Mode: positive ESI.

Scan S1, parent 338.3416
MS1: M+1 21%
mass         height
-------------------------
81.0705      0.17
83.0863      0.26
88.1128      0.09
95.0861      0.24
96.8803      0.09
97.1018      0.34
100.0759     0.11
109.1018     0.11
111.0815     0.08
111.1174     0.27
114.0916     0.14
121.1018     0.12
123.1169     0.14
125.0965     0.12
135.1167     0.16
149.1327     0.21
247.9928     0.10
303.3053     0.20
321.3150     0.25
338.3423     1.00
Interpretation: Ion C22H44NO+, likely [M+H]+ of C22H43NO; structure open. Class: Fatty Acyls. It comes off at 247 s. CE 25.
Assigned peaks: 81.0705: C6H9+; 83.0863: C6H11+; 88.1128: C5H14N+; 95.0861: C7H11+; 97.1018: C7H13+; 100.0759: C5H10NO+; 109.1018: C8H13+; 111.0815: C7H11O+; 111.1174: C8H15+; 114.0916: C6H12NO+; 121.1018: C9H13+; 123.1169: C9H15+; 125.0965: C8H13O+; 135.1167: C10H15+; 149.1327: C11H17+; 303.3053: C22H39+; 338.3423: precursor

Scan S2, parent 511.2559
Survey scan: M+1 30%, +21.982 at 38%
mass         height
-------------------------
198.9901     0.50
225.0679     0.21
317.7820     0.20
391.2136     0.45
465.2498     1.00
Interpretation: Unknown. It comes off at 247 s. CE 25.

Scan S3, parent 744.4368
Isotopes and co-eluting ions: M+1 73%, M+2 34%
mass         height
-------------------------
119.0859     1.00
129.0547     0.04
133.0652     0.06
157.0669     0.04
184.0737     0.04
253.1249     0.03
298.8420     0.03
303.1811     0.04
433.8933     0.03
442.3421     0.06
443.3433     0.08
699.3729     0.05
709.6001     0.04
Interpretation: Unassigned. It comes off at 252 s. CE 25.

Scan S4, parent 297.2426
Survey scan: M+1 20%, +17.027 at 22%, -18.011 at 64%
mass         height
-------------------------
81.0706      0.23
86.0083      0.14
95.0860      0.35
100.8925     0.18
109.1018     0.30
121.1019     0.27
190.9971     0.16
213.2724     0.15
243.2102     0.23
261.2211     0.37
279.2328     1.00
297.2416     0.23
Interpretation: Ion formula C18H33O3+; adduct and structure open. It comes off at 258 s. CE 25.
Assigned peaks: 81.0706: C6H9+; 95.0860: C7H11+; 109.1018: C8H13+; 121.1019: C9H13+; 279.2328: C18H31O2+; 297.2416: precursor

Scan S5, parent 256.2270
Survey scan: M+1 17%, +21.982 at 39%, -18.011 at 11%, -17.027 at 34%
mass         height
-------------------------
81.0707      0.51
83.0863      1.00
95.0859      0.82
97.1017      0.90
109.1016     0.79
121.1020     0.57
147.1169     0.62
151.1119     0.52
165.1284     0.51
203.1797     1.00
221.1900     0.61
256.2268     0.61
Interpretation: Ion formula C15H30NO2+; adduct and structure open. It comes off at 268 s. CE 25.
Assigned peaks: 81.0707: C6H9+; 83.0863: C6H11+; 95.0859: C7H11+; 97.1017: C7H13+; 109.1016: C8H13+; 121.1020: C9H13+; 203.1797: C15H23+; 256.2268: precursor

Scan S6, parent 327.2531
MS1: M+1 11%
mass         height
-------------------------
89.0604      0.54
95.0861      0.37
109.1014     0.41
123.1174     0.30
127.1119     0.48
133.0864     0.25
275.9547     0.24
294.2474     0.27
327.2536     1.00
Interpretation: Ion formula C19H35O4+; adduct and structure open. It comes off at 269 s. CE 25.
Assigned peaks: 95.0861: C7H11+; 109.1014: C8H13+; 123.1174: C9H15+; 127.1119: C8H15O+; 327.2536: precursor

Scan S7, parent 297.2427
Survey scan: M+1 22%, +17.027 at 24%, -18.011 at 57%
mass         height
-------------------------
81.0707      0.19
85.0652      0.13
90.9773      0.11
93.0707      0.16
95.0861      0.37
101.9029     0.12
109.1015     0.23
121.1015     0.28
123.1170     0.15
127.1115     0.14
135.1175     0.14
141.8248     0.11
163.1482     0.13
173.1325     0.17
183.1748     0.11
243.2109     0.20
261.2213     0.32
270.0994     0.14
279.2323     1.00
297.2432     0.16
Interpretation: Ion formula C18H33O3+; adduct and structure open. It comes off at 274 s. CE 25.
Assigned peaks: 81.0707: C6H9+; 85.0652: C5H9O+; 93.0707: C7H9+; 95.0861: C7H11+; 109.1015: C8H13+; 121.1015: C9H13+; 123.1170: C9H15+; 127.1115: C8H15O+; 135.1175: C10H15+; 163.1482: C12H19+; 183.1748: C12H23O+; 279.2323: C18H31O2+; 297.2432: precursor

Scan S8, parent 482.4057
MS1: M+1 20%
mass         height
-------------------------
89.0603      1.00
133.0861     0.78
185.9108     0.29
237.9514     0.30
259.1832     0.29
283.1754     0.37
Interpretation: Ion C25H56NO7+, likely [M+NH4]+ of C25H52O7; structure open. Class: Organooxygen compounds. It comes off at 283 s. CE 25.
Chance of each structure for C25H52O7 [M+NH4]+: CCCCCCCCCCCCCOCCOCCOCCOCCOCCOCCO 0.30; CCCCCCCCCCCC(C)OCCOCCOCCOCCOCCOCCO (in silico) 0.04; CC(C)CCCCCCCCCCOCCOCCOCCOCCOCCOCCO 0.03; none of these 0.63

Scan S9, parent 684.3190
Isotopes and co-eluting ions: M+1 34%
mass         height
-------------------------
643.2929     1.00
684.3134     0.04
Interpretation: Not annotated. It comes off at 286 s. CE 25.

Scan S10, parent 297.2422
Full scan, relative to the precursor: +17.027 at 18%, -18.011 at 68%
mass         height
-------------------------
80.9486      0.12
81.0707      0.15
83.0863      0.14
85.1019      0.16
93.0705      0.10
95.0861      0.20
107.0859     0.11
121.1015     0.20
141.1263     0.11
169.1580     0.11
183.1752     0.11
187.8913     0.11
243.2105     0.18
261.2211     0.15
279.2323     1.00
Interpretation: Ion formula C18H33O3+; adduct and structure open. It comes off at 289 s. CE 25.
Assigned peaks: 81.0707: C6H9+; 83.0863: C6H11+; 85.1019: C6H13+; 93.0705: C7H9+; 95.0861: C7H11+; 107.0859: C8H11+; 121.1015: C9H13+; 183.1752: C12H23O+; 279.2323: C18H31O2+

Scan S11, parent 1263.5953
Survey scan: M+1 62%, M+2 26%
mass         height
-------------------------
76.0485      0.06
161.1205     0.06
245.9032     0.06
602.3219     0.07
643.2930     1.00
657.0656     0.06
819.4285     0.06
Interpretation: Unknown. It comes off at 294 s. CE 25.

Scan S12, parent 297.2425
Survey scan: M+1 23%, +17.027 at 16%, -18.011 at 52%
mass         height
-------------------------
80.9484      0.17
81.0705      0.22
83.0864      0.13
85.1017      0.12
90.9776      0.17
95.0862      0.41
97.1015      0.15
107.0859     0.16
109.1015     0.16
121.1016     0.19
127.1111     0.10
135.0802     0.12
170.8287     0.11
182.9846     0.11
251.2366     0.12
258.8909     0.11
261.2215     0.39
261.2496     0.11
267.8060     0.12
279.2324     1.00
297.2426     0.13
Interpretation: Ion formula C18H33O3+; adduct and structure open. It comes off at 297 s. CE 25.
Assigned peaks: 81.0705: C6H9+; 83.0864: C6H11+; 85.1017: C6H13+; 95.0862: C7H11+; 97.1015: C7H13+; 107.0859: C8H11+; 109.1015: C8H13+; 121.1016: C9H13+; 135.0802: C9H11O+; 279.2324: C18H31O2+; 297.2426: precursor

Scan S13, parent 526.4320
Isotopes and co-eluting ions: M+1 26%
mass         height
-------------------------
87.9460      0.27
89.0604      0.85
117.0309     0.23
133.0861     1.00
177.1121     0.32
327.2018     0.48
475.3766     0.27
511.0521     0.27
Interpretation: Ion C27H60NO8+, likely [M+NH4]+ of C27H56O8; structure open. Class: Organooxygen compounds. It comes off at 301 s. CE 25.
Assigned peaks: 327.2018: C14H31O8+
Chance of each structure for C27H56O8 [M+NH4]+: CCCCCCCCCCCCCOCCOCCOCCOCCOCCOCCOCCO 0.19; CCCCCCCCCCCC(C)OCCOCCOCCOCCOCCOCCOCCO (in silico) 0.10; none of these 0.71

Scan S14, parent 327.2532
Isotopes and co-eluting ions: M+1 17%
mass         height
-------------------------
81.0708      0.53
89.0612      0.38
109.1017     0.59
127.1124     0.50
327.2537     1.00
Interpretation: Ion formula C19H35O4+; adduct and structure open. It comes off at 304 s. CE 25.
Assigned peaks: 81.0708: C6H9+; 109.1017: C8H13+; 127.1124: C8H15O+; 327.2537: precursor

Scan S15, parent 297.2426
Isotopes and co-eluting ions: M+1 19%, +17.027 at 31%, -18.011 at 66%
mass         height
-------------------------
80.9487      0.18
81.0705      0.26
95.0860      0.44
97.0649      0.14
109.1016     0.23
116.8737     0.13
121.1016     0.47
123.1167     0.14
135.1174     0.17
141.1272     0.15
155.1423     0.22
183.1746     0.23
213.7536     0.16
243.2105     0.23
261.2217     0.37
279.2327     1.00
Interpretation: Ion formula C18H33O3+; adduct and structure open. It comes off at 305 s. CE 25.
Assigned peaks: 81.0705: C6H9+; 95.0860: C7H11+; 97.0649: C6H9O+; 109.1016: C8H13+; 121.1016: C9H13+; 123.1167: C9H15+; 135.1174: C10H15+; 141.1272: C9H17O+; 183.1746: C12H23O+; 261.2217: C18H29O+; 279.2327: C18H31O2+

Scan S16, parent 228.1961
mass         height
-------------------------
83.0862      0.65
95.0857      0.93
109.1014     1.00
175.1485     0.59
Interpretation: Ion formula C13H26NO2+; adduct and structure open. Class: Carboxylic acids and derivatives. It comes off at 314 s. CE 25.
Assigned peaks: 83.0862: C6H11+; 95.0857: C7H11+; 109.1014: C8H13+; 175.1485: C13H19+

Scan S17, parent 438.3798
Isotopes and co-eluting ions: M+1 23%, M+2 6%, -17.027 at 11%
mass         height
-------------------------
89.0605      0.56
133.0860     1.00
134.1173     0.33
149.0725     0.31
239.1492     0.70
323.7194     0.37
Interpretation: Ion formula C23H52NO6+; adduct and structure open. Class: Organooxygen compounds. It comes off at 315 s. CE 25.
Assigned peaks: 239.1492: C10H23O6+

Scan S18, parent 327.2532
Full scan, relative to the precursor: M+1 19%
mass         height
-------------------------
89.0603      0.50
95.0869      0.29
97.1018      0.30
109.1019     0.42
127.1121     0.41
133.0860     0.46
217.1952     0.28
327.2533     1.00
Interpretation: Ion formula C19H35O4+; adduct and structure open. It comes off at 321 s. CE 25.
Assigned peaks: 95.0869: C7H11+; 97.1018: C7H13+; 109.1019: C8H13+; 127.1121: C8H15O+; 217.1952: C16H25+; 327.2533: precursor

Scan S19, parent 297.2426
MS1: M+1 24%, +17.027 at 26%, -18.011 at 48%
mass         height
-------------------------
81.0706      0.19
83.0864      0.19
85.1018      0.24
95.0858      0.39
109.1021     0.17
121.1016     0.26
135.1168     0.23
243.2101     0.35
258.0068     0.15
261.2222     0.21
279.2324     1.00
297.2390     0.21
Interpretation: Ion formula C18H33O3+; adduct and structure open. It comes off at 322 s. CE 25.
Assigned peaks: 81.0706: C6H9+; 83.0864: C6H11+; 85.1018: C6H13+; 95.0858: C7H11+; 109.1021: C8H13+; 121.1016: C9H13+; 135.1168: C10H15+; 261.2222: C18H29O+; 279.2324: C18H31O2+

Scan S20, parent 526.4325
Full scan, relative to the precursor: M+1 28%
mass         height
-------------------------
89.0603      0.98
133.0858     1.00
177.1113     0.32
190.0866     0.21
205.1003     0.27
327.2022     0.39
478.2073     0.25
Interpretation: Ion C27H60NO8+, likely [M+NH4]+ of C27H56O8; structure open. Class: Organooxygen compounds. It comes off at 325 s. CE 25.
Assigned peaks: 327.2022: C14H31O8+
Chance of each structure for C27H56O8 [M+NH4]+: CCCCCCCCCCCCCOCCOCCOCCOCCOCCOCCOCCO 0.19; CCCCCCCCCCCC(C)OCCOCCOCCOCCOCCOCCOCCO (in silico) 0.10; none of these 0.71

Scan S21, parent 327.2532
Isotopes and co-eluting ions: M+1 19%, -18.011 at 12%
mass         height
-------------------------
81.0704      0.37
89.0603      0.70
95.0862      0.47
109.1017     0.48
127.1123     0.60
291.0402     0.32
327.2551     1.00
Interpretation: Ion formula C19H35O4+; adduct and structure open. It comes off at 329 s. CE 25.
Assigned peaks: 81.0704: C6H9+; 95.0862: C7H11+; 109.1017: C8H13+; 127.1123: C8H15O+; 327.2551: precursor

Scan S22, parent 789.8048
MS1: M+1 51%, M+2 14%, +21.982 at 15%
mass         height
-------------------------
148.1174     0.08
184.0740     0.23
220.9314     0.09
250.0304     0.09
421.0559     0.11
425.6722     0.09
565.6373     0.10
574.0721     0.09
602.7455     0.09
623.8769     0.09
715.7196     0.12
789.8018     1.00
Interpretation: No confident match or formula. It comes off at 329 s. CE 25.

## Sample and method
Instrument: Thermo Q Exactive Orbitrap
Sample metadata: run type: pooled QC; method: positive ion mode; material: Renal cancer cells (RCC4); chromatography: Reversed phase; ACQUITY UPLC CSH C18 (150 x 2.1mm,1.7um); sample source: Renal cancer cells (RCC4) Factor Value[Ion
Title: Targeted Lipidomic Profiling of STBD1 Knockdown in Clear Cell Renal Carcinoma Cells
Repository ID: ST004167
